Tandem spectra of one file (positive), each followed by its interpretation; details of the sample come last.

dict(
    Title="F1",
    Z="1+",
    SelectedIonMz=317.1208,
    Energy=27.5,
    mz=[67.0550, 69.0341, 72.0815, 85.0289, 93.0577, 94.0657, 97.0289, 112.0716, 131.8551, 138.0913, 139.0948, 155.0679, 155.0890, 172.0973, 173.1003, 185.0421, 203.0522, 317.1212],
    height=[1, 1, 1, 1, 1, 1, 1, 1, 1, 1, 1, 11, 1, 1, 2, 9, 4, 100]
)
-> C12H22NaO8+; most likely C12H22O8 as [M+Na]+. No structure assigned.

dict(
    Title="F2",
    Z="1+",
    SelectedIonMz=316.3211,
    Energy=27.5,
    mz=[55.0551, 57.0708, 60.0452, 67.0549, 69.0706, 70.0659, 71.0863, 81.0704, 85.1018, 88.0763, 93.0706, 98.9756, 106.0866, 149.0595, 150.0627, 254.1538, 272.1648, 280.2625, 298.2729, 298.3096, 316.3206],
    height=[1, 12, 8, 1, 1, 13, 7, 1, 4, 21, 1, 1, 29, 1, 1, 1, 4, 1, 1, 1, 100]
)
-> Ion formula C19H42NO2+; adduct and structure open.

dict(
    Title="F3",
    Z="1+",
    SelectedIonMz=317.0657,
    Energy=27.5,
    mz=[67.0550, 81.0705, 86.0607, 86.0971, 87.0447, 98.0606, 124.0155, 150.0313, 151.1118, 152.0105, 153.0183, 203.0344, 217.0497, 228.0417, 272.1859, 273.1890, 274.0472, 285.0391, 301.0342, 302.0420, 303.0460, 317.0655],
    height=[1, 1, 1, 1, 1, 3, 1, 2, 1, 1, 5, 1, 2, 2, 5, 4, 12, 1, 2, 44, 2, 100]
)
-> Ion formula C16H13O7+; adduct and structure open.

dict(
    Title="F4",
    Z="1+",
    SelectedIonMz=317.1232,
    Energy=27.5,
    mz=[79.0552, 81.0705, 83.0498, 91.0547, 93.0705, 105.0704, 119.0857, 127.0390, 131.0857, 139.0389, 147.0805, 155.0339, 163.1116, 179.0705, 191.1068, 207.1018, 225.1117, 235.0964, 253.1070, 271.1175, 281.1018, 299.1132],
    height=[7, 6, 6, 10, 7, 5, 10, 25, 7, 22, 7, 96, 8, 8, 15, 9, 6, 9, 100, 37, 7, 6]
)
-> C14H21O8+; most likely C14H20O8 as [M+H]+. No structure assigned.

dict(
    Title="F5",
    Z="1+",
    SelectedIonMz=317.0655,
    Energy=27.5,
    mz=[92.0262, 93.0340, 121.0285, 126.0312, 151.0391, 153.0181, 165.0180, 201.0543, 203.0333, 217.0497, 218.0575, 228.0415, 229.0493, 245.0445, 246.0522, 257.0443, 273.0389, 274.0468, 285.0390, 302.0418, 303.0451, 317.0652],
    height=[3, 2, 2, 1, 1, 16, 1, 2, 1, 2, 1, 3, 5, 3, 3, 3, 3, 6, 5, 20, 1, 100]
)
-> Ion formula C16H13O7+; adduct and structure open.

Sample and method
Organism listed for the study: Ardisia japonica
Mass spectrometer: Q Exactive
Data set: Reference metabolome of Ardisia japonica, several tissues, redundant spectra removed
